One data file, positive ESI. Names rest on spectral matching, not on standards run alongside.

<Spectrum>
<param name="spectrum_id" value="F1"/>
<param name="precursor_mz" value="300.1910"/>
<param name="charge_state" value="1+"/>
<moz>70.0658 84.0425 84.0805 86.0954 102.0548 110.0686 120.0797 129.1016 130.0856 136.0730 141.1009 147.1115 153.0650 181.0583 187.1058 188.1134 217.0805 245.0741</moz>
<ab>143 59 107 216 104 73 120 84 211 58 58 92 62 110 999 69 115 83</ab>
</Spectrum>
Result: Ion C14H26N3O4+, likely [M+H]+ of C14H25N3O4; structure open. Elutes at 45 s.
Peak assignments: 187.1058 C8H15N2O3+ (loss of C6H11NO); 153.0650 C7H9N2O2+ (loss of C7H17NO2); 147.1115 C6H15N2O2+ (loss of C8H11NO2); 141.1009 C7H13N2O+ (loss of C7H13NO3); 130.0856 C6H12NO2+ (loss of C8H14N2O2); 129.1016 C6H13N2O+ (loss of C8H13NO3); 102.0548 C4H8NO2+ (loss of C10H18N2O2); 86.0954 C5H12N+; 84.0805 C5H10N+
Structure candidates for C14H25N3O4 [M+H]+, most likely first: Ile-Pro-Ala, CCC(C)C(N)C(=O)N1CCCC1C(=O)NC(C)C(=O)O: 6%; Leu-Pro-Ala, CC(C)CC(N)C(=O)N1CCCC1C(=O)NC(C)C(=O)O: 4%; none of these: 90%

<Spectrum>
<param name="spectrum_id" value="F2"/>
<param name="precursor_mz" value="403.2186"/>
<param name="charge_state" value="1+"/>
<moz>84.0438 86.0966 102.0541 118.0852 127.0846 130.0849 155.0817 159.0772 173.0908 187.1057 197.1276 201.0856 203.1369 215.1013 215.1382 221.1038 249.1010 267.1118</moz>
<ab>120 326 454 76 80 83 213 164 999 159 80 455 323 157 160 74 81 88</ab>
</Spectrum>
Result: Ion C17H31N4O7+, likely [M+H]+ of C17H30N4O7; structure open. Elutes at 63 s.
Peak assignments: 215.1382 C10H19N2O3+ (loss of C7H12N2O4); 215.1013 C9H15N2O4+ (loss of C8H16N2O3); 203.1369 C9H19N2O3+; 201.0856 C8H13N2O4+; 197.1276 C10H17N2O2+; 187.1057 C8H15N2O3+; 173.0908 C7H13N2O3+; 159.0772 C9H9N3+•; 130.0849 C6H12NO2+; 118.0852 C5H12NO2+; 102.0541 C4H8NO2+; 86.0966 C5H12N+; 84.0438 C4H6NO+

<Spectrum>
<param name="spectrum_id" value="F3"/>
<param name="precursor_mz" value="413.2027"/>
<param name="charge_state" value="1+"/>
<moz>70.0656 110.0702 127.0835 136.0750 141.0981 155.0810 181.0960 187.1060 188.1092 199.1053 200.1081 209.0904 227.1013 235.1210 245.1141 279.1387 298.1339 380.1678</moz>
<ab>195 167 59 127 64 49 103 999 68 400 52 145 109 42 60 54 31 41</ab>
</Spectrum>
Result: Ion C18H29N4O7+, likely [M+H]+ of C18H28N4O7; structure open. Elutes at 25 s.
Peak assignments: 235.1210 C16H15N2+ (loss of C2H14N2O7); 227.1013 C10H15N2O4+ (loss of C8H14N2O3); 209.0904 C10H13N2O3+; 199.1053 C9H15N2O3+; 187.1060 C8H15N2O3+; 181.0960 C9H13N2O2+; 155.0810 C7H11N2O2+; 136.0750 C8H10NO+; 110.0702 C5H8N3+; 70.0656 C4H8N+
Structure candidates for C18H28N4O7 [M+H]+, most likely first: CC(NC(=O)C1CCCN1C(=O)C(CCC(=O)O)NC(=O)C1CCCN1)C(=O)O (in silico): 16%; CC(NC(=O)C1CCCN1C(=O)C1CCCN1C(=O)C(N)CCC(=O)O)C(=O)O (in silico): 3%; none of these: 81%

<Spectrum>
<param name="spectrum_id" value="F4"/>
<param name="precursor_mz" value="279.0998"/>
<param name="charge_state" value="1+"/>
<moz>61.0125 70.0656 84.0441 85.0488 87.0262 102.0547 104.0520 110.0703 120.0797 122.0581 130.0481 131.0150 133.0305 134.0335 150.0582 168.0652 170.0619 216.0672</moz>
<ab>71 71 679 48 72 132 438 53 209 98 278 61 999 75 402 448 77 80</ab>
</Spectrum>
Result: Tentative: gamma-Glutamylmethionine (C10H18N2O5S, [M+H]+), N(=C(O)CCC(N)C(=O)O)C(CCSC)C(=O)O, or a close isomer. Elutes at 30 s.
Peak assignments: 216.0672 C9H14NO3S+ (loss of CH5NO2); 170.0619 C8H12NOS+ (loss of C2H7NO4); 168.0652 C8H10NO3+ (loss of C2H9NO2S); 150.0582 C5H12NO2S+ (loss of C5H7NO3); 133.0305 C5H9O2S+ (loss of C5H10N2O3); 131.0150 C5H7O2S+ (loss of C5H12N2O3); 130.0481 C5H8NO3+ (loss of C5H11NO2S); 104.0520 C4H10NS+ (loss of C6H9NO5); 102.0547 C4H8NO2+ (loss of C6H11NO3S); 87.0262 C4H7S+ (loss of C6H12N2O5); 84.0441 C4H6NO+ (loss of C6H13NO4S)

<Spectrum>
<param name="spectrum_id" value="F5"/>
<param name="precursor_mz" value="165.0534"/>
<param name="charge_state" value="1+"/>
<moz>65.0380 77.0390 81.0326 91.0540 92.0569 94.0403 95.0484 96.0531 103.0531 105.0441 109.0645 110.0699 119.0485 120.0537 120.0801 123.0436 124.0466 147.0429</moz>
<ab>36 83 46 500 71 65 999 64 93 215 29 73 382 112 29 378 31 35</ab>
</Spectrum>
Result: Composition C9H9O3+; not identified further. Elutes at 21 s.
Peak assignments: 123.0436 C7H7O2+ (loss of C2H2O); 119.0485 C8H7O+ (loss of CH2O2); 103.0531 C8H7+ (loss of CH2O3); 95.0484 C6H7O+ (loss of C3H2O2); 91.0540 C7H7+ (loss of C2H2O3); 81.0326 C5H5O+ (loss of C4H4O2); 77.0390 C6H5+ (loss of C3H4O3)

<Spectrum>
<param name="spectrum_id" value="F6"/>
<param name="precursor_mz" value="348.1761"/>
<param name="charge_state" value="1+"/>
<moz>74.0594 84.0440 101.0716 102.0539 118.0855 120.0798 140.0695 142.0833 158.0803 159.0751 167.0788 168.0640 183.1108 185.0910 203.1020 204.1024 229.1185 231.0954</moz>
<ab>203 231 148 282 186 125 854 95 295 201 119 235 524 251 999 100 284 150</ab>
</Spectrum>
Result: Ion C14H26N3O7+, likely [M+H]+ of C14H25N3O7; structure open. Elutes at 32 s.
Peak assignments: 231.0954 C9H15N2O5+ (loss of C5H11NO2); 229.1185 C13H15N3O+•; 203.1020 C8H15N2O4+ (loss of C6H11NO3); 185.0910 C8H13N2O3+ (loss of C6H13NO4); 183.1108 C9H15N2O2+ (loss of C5H11NO5); 168.0640 C8H10NO3+ (loss of C6H16N2O4); 159.0751 C6H11N2O3+ (loss of C8H15NO4); 158.0803 C7H12NO3+ (loss of C7H14N2O4); 140.0695 C7H10NO2+; 118.0855 C5H12NO2+; 102.0539 C4H8NO2+; 84.0440 C4H6NO+; 74.0594 C3H8NO+
Structure candidates for C14H25N3O7 [M+H]+, most likely first: Thr-Glu-Val, CC(C)C(NC(=O)C(CCC(=O)O)NC(=O)C(N)C(C)O)C(=O)O: 46%; Val-Glu-Thr, CC(C)C(N)C(=O)NC(CCC(=O)O)C(=O)NC(C(=O)O)C(C)O: 4%; none of these: 50%

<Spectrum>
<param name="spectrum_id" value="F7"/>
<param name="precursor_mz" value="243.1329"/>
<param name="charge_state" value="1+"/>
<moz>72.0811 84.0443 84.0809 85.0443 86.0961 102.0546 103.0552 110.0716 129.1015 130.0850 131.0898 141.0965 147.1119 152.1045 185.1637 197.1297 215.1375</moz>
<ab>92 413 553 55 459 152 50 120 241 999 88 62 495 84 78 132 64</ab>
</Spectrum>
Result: Composition C11H19N2O4+; not identified further. Elutes at 38 s.
Peak assignments: 215.1375 C10H19N2O3+ (loss of CO); 147.1119 C6H15N2O2+ (loss of C5H4O2); 130.0850 C6H12NO2+ (loss of C5H7NO2); 129.1015 C6H13N2O+ (loss of C5H6O3); 102.0546 C4H8NO2+ (loss of C7H11NO2); 86.0961 C5H12N+ (loss of C6H7NO4); 84.0809 C5H10N+ (loss of C6H9NO4); 84.0443 C4H6NO+ (loss of C7H13NO3); 72.0811 C4H10N+ (loss of C7H9NO4)

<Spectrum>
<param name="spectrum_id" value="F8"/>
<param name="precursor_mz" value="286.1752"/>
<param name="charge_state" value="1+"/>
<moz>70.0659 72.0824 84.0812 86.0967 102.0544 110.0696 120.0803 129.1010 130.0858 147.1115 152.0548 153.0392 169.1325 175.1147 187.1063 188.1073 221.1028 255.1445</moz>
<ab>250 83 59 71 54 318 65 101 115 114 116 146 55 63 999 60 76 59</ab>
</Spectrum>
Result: Ion C13H24N3O4+, likely [M+H]+ of C13H23N3O4; structure open. Elutes at 25 s.
Peak assignments: 187.1063 C8H15N2O3+ (loss of C5H9NO); 169.1325 C9H17N2O+ (loss of C4H7NO3); 147.1115 C6H15N2O2+ (loss of C7H9NO2); 130.0858 C6H12NO2+ (loss of C7H12N2O2); 129.1010 C6H13N2O+ (loss of C7H11NO3); 110.0696 C5H8N3+ (loss of C8H16O4); 102.0544 C4H8NO2+ (loss of C9H16N2O2); 86.0967 C5H12N+; 84.0812 C5H10N+

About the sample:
Source: Mus musculus
MS platform: impact
Method: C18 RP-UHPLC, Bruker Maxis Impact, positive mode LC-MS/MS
